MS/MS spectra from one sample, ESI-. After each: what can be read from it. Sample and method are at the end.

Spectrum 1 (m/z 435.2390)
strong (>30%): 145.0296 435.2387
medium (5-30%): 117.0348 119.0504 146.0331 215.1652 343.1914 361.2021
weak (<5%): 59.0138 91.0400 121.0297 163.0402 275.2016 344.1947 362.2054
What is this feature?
The ion is C24H35O7-. Energy setting: 27.5.
Peak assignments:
435.2387 C24H35O7- (precursor)
361.2021 C21H29O5-
215.1652 C12H23O3-
163.0402 C9H7O3-
145.0296 C9H5O2-
119.0504 C8H7O-
117.0348 C8H5O-

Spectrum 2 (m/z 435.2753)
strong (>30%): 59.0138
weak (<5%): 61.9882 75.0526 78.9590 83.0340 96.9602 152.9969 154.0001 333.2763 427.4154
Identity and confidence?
The ion is C25H39O6-. Energy setting: 27.5.
Peak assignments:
59.0138 C2H3O2-

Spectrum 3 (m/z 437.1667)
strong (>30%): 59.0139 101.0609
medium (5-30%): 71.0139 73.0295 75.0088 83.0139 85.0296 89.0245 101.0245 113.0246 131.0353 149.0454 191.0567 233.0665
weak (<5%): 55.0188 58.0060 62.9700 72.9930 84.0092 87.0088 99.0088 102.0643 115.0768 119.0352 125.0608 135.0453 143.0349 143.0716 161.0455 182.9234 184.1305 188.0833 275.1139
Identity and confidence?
The ion is C18H29O12-. Energy setting: 27.5.
Peak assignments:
233.0665 C9H13O7-
191.0567 C7H11O6-
149.0454 C5H9O5-
131.0353 C5H7O4-
113.0246 C5H5O3-
101.0609 C5H9O2-
101.0245 C4H5O3-
89.0245 C3H5O3-
85.0296 C4H5O2-
83.0139 C4H3O2-
75.0088 C2H3O3-
73.0295 C3H5O2-
71.0139 C3H3O2-
59.0139 C2H3O2-

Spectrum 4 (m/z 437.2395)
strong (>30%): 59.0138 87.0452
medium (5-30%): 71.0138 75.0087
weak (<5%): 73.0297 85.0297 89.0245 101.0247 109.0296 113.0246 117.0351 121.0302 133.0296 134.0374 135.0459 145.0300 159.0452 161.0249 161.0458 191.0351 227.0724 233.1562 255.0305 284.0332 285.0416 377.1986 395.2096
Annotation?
Ion formula probably C20H37O10-. Energy setting: 27.5.
Peak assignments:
87.0452 C4H7O2-
75.0087 C2H3O3-
71.0138 C3H3O2-
59.0138 C2H3O2-

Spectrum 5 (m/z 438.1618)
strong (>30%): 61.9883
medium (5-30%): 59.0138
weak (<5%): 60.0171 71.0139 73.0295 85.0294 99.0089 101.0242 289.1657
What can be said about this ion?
The ion is best explained as C17H28NO12-. Energy setting: 27.5.
Peak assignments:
59.0138 C2H3O2-

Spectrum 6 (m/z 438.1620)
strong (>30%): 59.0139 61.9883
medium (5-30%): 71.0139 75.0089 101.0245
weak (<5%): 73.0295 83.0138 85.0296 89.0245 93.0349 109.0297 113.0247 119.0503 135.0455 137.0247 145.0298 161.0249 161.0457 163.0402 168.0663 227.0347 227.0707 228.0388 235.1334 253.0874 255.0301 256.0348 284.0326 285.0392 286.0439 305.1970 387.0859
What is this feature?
Formula only (level 4): ion C17H28NO12-; adduct uncertain. Energy setting: 27.5.
Peak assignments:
101.0245 C4H5O3-
75.0089 C2H3O3-
71.0139 C3H3O2-
59.0139 C2H3O2-

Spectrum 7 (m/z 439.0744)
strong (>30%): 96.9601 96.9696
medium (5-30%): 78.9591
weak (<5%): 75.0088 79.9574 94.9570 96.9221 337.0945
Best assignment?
Unknown. Energy setting: 27.5.

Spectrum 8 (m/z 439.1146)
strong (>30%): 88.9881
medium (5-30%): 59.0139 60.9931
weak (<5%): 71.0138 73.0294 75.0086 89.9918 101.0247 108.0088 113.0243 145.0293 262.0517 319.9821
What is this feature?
Not annotated. Energy setting: 27.5.

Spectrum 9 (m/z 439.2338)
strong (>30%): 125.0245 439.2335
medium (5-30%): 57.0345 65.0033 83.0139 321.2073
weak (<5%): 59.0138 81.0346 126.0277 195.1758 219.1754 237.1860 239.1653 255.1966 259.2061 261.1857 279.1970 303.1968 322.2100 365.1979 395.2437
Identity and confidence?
Likely formula C23H36O8 ([M-H]-, ion C23H35O8-). Energy setting: 27.5.
Ranked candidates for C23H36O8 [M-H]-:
O=C(CCCCCCCCCCCCC(=O)OCC(O)CO)Cc1cc(O)cc(=O)o1 (in silico) (11%)
none of these (89%)
Peak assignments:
439.2335 C23H35O8- (precursor)
321.2073 C19H29O4-
303.1968 C19H27O3-
255.1966 C15H27O3-
125.0245 C6H5O3-
83.0139 C4H3O2-
65.0033 C4HO-
57.0345 C3H5O-

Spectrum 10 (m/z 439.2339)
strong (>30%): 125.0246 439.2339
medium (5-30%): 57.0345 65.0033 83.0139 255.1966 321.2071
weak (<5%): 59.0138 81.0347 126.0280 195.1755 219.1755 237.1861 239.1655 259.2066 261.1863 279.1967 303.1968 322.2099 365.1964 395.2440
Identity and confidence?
Likely formula C23H36O8 ([M-H]-, ion C23H35O8-). Energy setting: 27.5.
Ranked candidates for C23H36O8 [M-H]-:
O=C(CCCCCCCCCCCCC(=O)OCC(O)CO)Cc1cc(O)cc(=O)o1 (in silico) (11%)
none of these (89%)
Peak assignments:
439.2339 C23H35O8- (precursor)
321.2071 C19H29O4-
303.1968 C19H27O3-
255.1966 C15H27O3-
237.1861 C15H25O2-
125.0246 C6H5O3-
83.0139 C4H3O2-
65.0033 C4HO-
57.0345 C3H5O-

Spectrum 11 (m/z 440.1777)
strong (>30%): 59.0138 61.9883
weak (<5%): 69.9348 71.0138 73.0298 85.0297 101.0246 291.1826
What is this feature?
Formula only (level 4): ion C17H30NO12-; adduct uncertain. Energy setting: 27.5.
Peak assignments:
59.0138 C2H3O2-

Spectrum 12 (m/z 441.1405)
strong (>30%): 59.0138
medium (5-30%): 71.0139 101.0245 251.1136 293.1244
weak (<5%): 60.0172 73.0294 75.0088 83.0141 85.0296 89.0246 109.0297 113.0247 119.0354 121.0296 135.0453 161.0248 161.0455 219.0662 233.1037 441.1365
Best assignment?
Likely formula C20H26O11 ([M-H]-, ion C20H25O11-). Energy setting: 27.5.
Peak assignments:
441.1365 C20H25O11- (precursor)
293.1244 C12H21O8-
251.1136 C10H19O7-
113.0247 C5H5O3-
101.0245 C4H5O3-
85.0296 C4H5O2-
71.0139 C3H3O2-
59.0138 C2H3O2-

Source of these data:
Study organism: Nephrolepis auriculata
Instrument: Q Exactive
Data set: Reference metabolome of Nephrolepis auriculata, several tissues, redundant spectra removed
